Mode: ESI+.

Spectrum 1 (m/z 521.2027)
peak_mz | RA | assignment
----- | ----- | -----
103.0548 | 4 | C8H7+
131.0493 | 100 | C9H7O+
137.0598 | 13 | C8H9O2+
147.0446 | 3 | 
161.0597 | 9 | C10H9O2+
163.0755 | 53 | C10H11O2+
179.0703 | 4 | 
209.1531 | 3 | 
521.1986 | 4 | C26H33O11+ precursor
Assignment: Ion formula C26H33O11+; adduct and structure open. RT 3.9 min.

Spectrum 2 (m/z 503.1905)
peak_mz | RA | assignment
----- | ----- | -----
85.0290 | 50 | C4H5O2+
97.0289 | 18 | C5H5O2+
127.0393 | 18 | C6H7O3+
131.0493 | 22 | C9H7O+
137.0599 | 100 | C8H9O2+
161.0596 | 44 | C10H9O2+
163.0754 | 82 | C10H11O2+
175.0756 | 54 | C11H11O2+
187.0754 | 46 | C12H11O2+
217.0858 | 14 | C13H13O3+
279.1019 | 21 | C18H15O3+
311.1279 | 58 | C19H19O4+
323.1276 | 24 | C20H19O4+
341.1389 | 14 | C20H21O5+
Assignment: Ion formula C26H31O10+; adduct and structure open. RT 3.9 min.

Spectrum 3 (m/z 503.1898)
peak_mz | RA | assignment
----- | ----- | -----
69.0342 | 13 | C4H5O+
85.0290 | 54 | C4H5O2+
97.0288 | 16 | C5H5O2+
127.0394 | 17 | C6H7O3+
131.0494 | 21 | C9H7O+
137.0598 | 100 | C8H9O2+
161.0599 | 45 | C10H9O2+
163.0754 | 77 | C10H11O2+
175.0753 | 55 | C11H11O2+
187.0756 | 36 | C12H11O2+
217.0865 | 17 | C13H13O3+
279.1016 | 19 | C18H15O3+
311.1278 | 49 | C19H19O4+
323.1280 | 23 | C20H19O4+
Assignment: Ion formula C26H31O10+; adduct and structure open. RT 3.9 min.

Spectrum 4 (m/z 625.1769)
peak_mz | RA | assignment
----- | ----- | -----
63.9367 | 2 | 
71.0499 | 10 | C4H7O+
82.9346 | 4 | 
85.0289 | 19 | C4H5O2+
95.0030 | 3 | 
129.0549 | 8 | C6H9O3+
138.1277 | 3 | 
159.0287 | 3 | 
179.8217 | 3 | 
194.8164 | 4 | 
249.2222 | 3 | 
303.0502 | 67 | C15H11O7+
317.0660 | 100 | C16H13O7+
325.3658 | 3 | 
Assignment: Ion formula C28H33O16+; adduct and structure open. Class: Flavonoids. RT 4.0 min.

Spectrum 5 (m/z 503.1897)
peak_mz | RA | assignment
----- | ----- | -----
69.0343 | 13 | C4H5O+
85.0290 | 36 | C4H5O2+
97.0289 | 14 | C5H5O2+
127.0392 | 15 | C6H7O3+
131.0493 | 24 | C9H7O+
137.0600 | 100 | C8H9O2+
161.0605 | 42 | C10H9O2+
163.0753 | 84 | C10H11O2+
175.0753 | 54 | C11H11O2+
187.0755 | 38 | C12H11O2+
217.0858 | 14 | C13H13O3+
279.1010 | 30 | C18H15O3+
311.1294 | 39 | C19H19O4+
323.1280 | 31 | C20H19O4+
Assignment: Ion formula C26H31O10+; adduct and structure open. RT 4.0 min.

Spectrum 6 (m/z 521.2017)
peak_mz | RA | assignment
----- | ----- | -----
131.0494 | 100 | C9H7O+
137.0599 | 48 | C8H9O2+
151.0757 | 8 | C9H11O2+
161.0601 | 18 | C10H9O2+
163.0754 | 73 | C10H11O2+
177.0912 | 8 | C11H13O2+
179.0705 | 10 | C10H11O3+
189.0908 | 17 | C12H13O2+
293.1182 | 6 | C19H17O3+
297.1123 | 7 | C18H17O4+
311.1265 | 8 | 
313.1432 | 13 | C19H21O4+
325.1445 | 7 | C20H21O4+
521.2009 | 18 | C26H33O11+ precursor
Assignment: Ion formula C26H33O11+; adduct and structure open. RT 4.0 min.

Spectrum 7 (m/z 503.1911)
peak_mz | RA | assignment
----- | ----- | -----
85.0290 | 46 | C4H5O2+
97.0289 | 18 | C5H5O2+
127.0391 | 16 | C6H7O3+
131.0493 | 17 | C9H7O+
133.1014 | 37 | C10H13+
137.0599 | 100 | C8H9O2+
161.0599 | 37 | C10H9O2+
163.0755 | 68 | C10H11O2+
173.1322 | 15 | C13H17+
175.0755 | 51 | C11H11O2+
187.0754 | 31 | C12H11O2+
279.1019 | 18 | C18H15O3+
311.1277 | 46 | C19H19O4+
323.1278 | 25 | C20H19O4+
Assignment: Ion formula C26H31O10+; adduct and structure open. RT 4.0 min.

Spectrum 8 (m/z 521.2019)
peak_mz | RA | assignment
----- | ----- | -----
103.0547 | 3 | 
131.0494 | 100 | C9H7O+
137.0600 | 16 | C8H9O2+
147.0441 | 5 | C9H7O2+
161.0599 | 7 | C10H9O2+
163.0755 | 61 | C10H11O2+
175.0760 | 4 | 
179.0704 | 6 | C10H11O3+
209.1536 | 3 | 
311.1281 | 3 | 
341.1390 | 2 | 
Assignment: Ion formula C26H33O11+; adduct and structure open. RT 4.0 min.

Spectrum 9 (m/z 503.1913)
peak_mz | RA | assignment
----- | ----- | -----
85.0290 | 54 | C4H5O2+
97.0289 | 22 | C5H5O2+
131.0493 | 23 | C9H7O+
133.1014 | 59 | C10H13+
137.0598 | 100 | C8H9O2+
161.0598 | 40 | C10H9O2+
163.0755 | 83 | C10H11O2+
173.1327 | 26 | C13H17+
175.0755 | 58 | C11H11O2+
187.0755 | 42 | C12H11O2+
191.1432 | 24 | C13H19O+
279.1017 | 21 | C18H15O3+
311.1278 | 50 | C19H19O4+
323.1280 | 21 | C20H19O4+
Assignment: Ion formula C26H31O10+; adduct and structure open. RT 4.0 min.

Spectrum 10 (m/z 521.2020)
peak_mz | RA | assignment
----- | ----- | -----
85.0290 | 2 | 
103.0548 | 4 | 
131.0493 | 100 | C9H7O+
137.0599 | 16 | C8H9O2+
147.0442 | 5 | C9H7O2+
161.0598 | 6 | C10H9O2+
163.0755 | 59 | C10H11O2+
179.0704 | 7 | C10H11O3+
Assignment: Ion formula C26H33O11+; adduct and structure open. RT 4.1 min.

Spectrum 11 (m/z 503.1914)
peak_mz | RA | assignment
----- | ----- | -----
85.0290 | 56 | C4H5O2+
97.0289 | 20 | C5H5O2+
127.0392 | 20 | C6H7O3+
131.0493 | 22 | C9H7O+
133.1013 | 24 | C10H13+
137.0598 | 100 | C8H9O2+
161.0598 | 46 | C10H9O2+
163.0754 | 87 | C10H11O2+
175.0755 | 50 | C11H11O2+
187.0754 | 46 | C12H11O2+
279.1018 | 18 | C18H15O3+
311.1279 | 50 | C19H19O4+
323.1277 | 19 | C20H19O4+
341.1393 | 16 | C20H21O5+
Assignment: Ion formula C26H31O10+; adduct and structure open. RT 4.1 min.

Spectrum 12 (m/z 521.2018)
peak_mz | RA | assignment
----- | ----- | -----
85.0290 | 2 | 
103.0546 | 4 | C8H7+
131.0493 | 100 | C9H7O+
137.0598 | 20 | C8H9O2+
147.0441 | 4 | C9H7O2+
161.0598 | 6 | C10H9O2+
163.0754 | 63 | C10H11O2+
179.0703 | 7 | C10H11O3+
Assignment: Ion formula C26H33O11+; adduct and structure open. RT 4.1 min.

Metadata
Source: Liatris spicata
Acquired on: Orbitrap Fusion
Material: stem
Setting: botanical garden, adult live plants
Project: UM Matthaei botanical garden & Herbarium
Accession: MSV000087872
